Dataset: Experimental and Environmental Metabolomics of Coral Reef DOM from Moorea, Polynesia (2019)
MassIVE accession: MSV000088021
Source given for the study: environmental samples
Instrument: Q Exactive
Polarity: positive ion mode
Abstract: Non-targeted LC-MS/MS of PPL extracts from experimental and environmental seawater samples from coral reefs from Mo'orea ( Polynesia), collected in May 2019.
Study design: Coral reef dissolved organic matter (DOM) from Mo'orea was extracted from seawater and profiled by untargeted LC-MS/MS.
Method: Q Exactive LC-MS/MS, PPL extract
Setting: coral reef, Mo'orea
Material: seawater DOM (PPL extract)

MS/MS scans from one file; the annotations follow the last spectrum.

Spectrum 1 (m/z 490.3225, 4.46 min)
strong (>30%): 89.0599 [C4H9O2+] 133.0861 [C6H13O3+]
medium (5-30%): 87.0442 [C4H7O2+] 131.0704 [C6H11O3+] 177.1124 [C8H17O4+] 415.2541 [C18H39O10+ (C3H9NO lost)] 473.2960 [C21H45O11+ (NH3 lost)]
weak (<5%): 95.0493 147.1017 175.0971 221.1383 239.1485 283.1758 327.2005 391.1366 409.1521 419.1239 437.1416
Spectrum 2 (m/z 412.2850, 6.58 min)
strong (>30%): 258.1857 [C17H24NO+] 412.2854 [precursor]
medium (5-30%): 110.0966 [C7H12N+] 270.1855 [C18H24NO+] 331.1544 377.1596 394.2743 [C26H36NO2+ (H2O lost)] 395.1688
weak (<5%): 93.0700 [C7H9+] 137.0963 [C9H13O+] 189.0910 [C12H13O2+] 243.1376 [C16H19O2+] 285.1487 [C18H21O3+] 288.1962 [C18H26NO2+] 303.1599 313.1438 313.1802 [C20H25O3+ (C6H13N lost)] 331.1916 349.1650 359.1490 359.1867 377.1983
Spectrum 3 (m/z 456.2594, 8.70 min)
strong (>30%): 119.0493 [C8H7O+]
medium (5-30%): 95.0492 [C6H7O+] 113.0598 [C6H9O2+] 131.0704 [C6H11O3+] 173.1175 [C9H17O3+] 249.1124 [C14H17O4+] 267.1230 [C14H19O5+] 285.1699 [C15H25O5+]
weak (<5%): 83.0494 85.0649 91.0542 97.0649 109.0649 109.1012 111.0441 137.0599 [C8H9O2+] 155.1068 [C9H15O2+] 421.2218 [C23H33O7+ (H2O + NH3 lost)]
Spectrum 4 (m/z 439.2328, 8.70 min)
strong (>30%): 119.0493 [C8H7O+]
medium (5-30%): 95.0492 [C6H7O+] 113.0599 [C6H9O2+] 131.0704 [C6H11O3+] 249.1127 [C14H17O4+] 267.1232 [C14H19O5+]
weak (<5%): 83.0494 85.0650 91.0541 97.0650 109.0649 109.1014 111.0443 129.0550 137.0599 [C8H9O2+] 155.1067 173.1176 [C9H17O3+] 285.1696 439.2285 [precursor]
Spectrum 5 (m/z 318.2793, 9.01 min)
strong (>30%): 140.1071 [C8H14NO+] 158.1177 183.1745 [C12H23O+] 318.2791 [precursor]
medium (5-30%): 81.0701 [C6H9+] 85.0650 [C5H9O+] 91.0543 [C7H7+] 95.0856 [C7H11+] 97.1013 [C7H13+] 109.1013 [C8H13+] 121.1014 [C9H13+] 123.1170 [C9H15+] 127.1118 [C8H15O+] 136.1122 [C9H14N+] 154.1227 [C9H16NO+] 172.1334
weak (<5%): 93.0700 [C7H9+] 101.0597 107.0855 [C8H11+] 123.0805 125.0964 [C8H13O+] 139.0753
Spectrum 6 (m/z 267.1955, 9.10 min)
strong (>30%): 249.1850 [C16H25O2+ (H2O lost)]
medium (5-30%): 95.0855 [C7H11+] 107.0855 [C8H11+] 133.1012 [C10H13+] 147.1169 [C11H15+] 161.1326 [C12H17+] 163.1482 [C12H19+] 177.1638 [C13H21+ (C3H6O3 lost)] 189.1638 203.1796 [C15H23+ (CH2O2 + H2O lost)] 213.1638 [C16H21+ (3 H2O lost)] 221.1901 [C15H25O+ (CH2O2 lost)] 231.1745 [C16H23O+ (2 H2O lost)]
weak (<5%): 81.0700 [C6H9+] 109.1013 [C8H13+] 119.0855 [C9H11+] 121.1012 [C9H13+] 135.1168 [C10H15+] 149.1326 [C11H17+] 165.1274 [C11H17O+] 207.1744 267.1955 [precursor]
Spectrum 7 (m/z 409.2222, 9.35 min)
strong (>30%): 119.0492 [C8H7O+]
medium (5-30%): 83.0493 [C5H7O+] 137.0598 [C8H9O2+] 237.1123 [C13H17O4+]
weak (<5%): 91.0540 93.0700 101.0598 [C5H9O2+] 219.1019 297.0463
Spectrum 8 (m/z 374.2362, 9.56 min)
strong (>30%): 149.0599 [C9H9O2+]
medium (5-30%): 81.0702 [C6H9+] 85.0650 [C5H9O+] 91.0544 [C7H7+] 93.0700 [C7H9+] 95.0856 [C7H11+] 105.0336 [C7H5O+] 107.0856 [C8H11+] 109.1013 [C8H13+] 119.0493 [C8H7O+] 119.0856 [C9H11+] 147.0442 [C9H7O2+] 153.0914 [C9H13O2+] 167.1069 [C10H15O2+] 211.0968 [C11H15O4+] 282.2784 338.3414 356.2950
weak (<5%): 98.9843 109.0650 [C7H9O+] 121.1010 [C9H13+] 123.0805 [C8H11O+]
Spectrum 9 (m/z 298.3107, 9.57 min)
strong (>30%): 239.2372 [C16H31O+ (C3H9N lost)] 298.3103 [precursor]
medium (5-30%): 81.0701 [C6H9+] 83.0857 [C6H11+] 85.1013 [C6H13+] 95.0856 [C7H11+] 101.0598 103.0754 104.0788 105.0335 109.1013 [C8H13+] 163.0755 168.1385 182.1539 185.0574 186.0609 186.1490
weak (<5%): 85.0650 [C5H9O+] 97.1013 [C7H13+] 123.1170 200.1648 263.2014
Spectrum 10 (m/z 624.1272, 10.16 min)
strong (>30%): 91.0574 [C4H11S+] 606.1171 [C28H19F3N7O4S+ (H2O lost)]
medium (5-30%): 92.0526 [C3H10NS+] 149.0450 167.0556 458.0794 460.9515 478.9623 532.0978 624.1278 [precursor]
weak (<5%): 93.0367 116.0891 118.0683 [C5H12NS+] 174.0766 225.0430 250.0748 384.0595 457.9882 549.0225 590.0853
Spectrum 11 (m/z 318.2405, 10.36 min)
strong (>30%): 318.2408 [precursor]
weak (<5%): 81.0700 [C6H9+] 85.0651 [C5H9O+] 95.0858 [C7H11+] 103.0755 [C5H11O2+] 113.0598 [C6H9O2+] 163.0753 206.1052 221.1276 224.1164 241.1600 283.1695 301.1808 303.0333
Spectrum 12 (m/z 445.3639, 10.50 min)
strong (>30%): 229.1802 [C13H25O3+]
medium (5-30%): 83.0858 [C6H11+] 85.1014 [C6H13+] 89.0598 121.0649 [C8H9O+] 133.0860 165.0913 [C10H13O2+] 199.0732 200.0766 201.1486 [C11H21O3+] 299.1623 300.1657 315.1809 316.1841 400.2555 428.3093 445.3683 [precursor]
weak (<5%): 101.0963 [C6H13O+] 122.0682 143.0105 166.0944 400.3068 [C22H42NO5+ (C2H7N lost)]

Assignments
1 (490.3225): C21H48NO11+; most likely C21H44O11 as [M+NH4]+. No structure assigned. Likely class: Organooxygen compounds.
Candidates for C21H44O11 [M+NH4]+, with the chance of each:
30% COCCOCCOCCOCCOCCOCCOCCOCCOCCOCCO
3% OCCOCCOCCOCCOCCCOCCOCCOCCOCCOCCO (in silico)
3% CC(O)COCCOCCOCCOCCOCCOCCOCCOCCOCCO
64% not listed
2 (412.2850): The ion is C26H38NO3+.
3 (456.2594): C23H38NO8+; most likely C23H34O8 as [M+NH4]+. No structure assigned.
4 (439.2328): Tentative composition C23H35O8+.
5 (318.2793): The ion is C21H36NO+.
6 (267.1955): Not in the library, but it fragments like FA 18:2;O offset by -30.0470 = -C2H6. Ion C16H27O3+, neutral C16H26O3. The link is tentative.
7 (409.2222): C22H33O7+; most likely C22H32O7 as [M+H]+. No structure assigned. Likely class: Benzene and substituted derivatives.
8 (374.2362): The ion is best explained as C19H36NO4S+.
9 (298.3107): The ion is C19H40NO+.
Candidates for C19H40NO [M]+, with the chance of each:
50% trimethyl(5-oxohexadecyl)azanium, CCCCCCCCCCCC(=O)CCCC[N+](C)(C)C
50% not listed
10 (624.1272): Formula only (level 4): ion C28H21F3N7O5S+; adduct uncertain.
11 (318.2405): The ion is C18H33NNaO2+. This ion alone may not settle the call.
12 (445.3639): The ion is C24H49N2O5+. This ion alone may not settle the call.
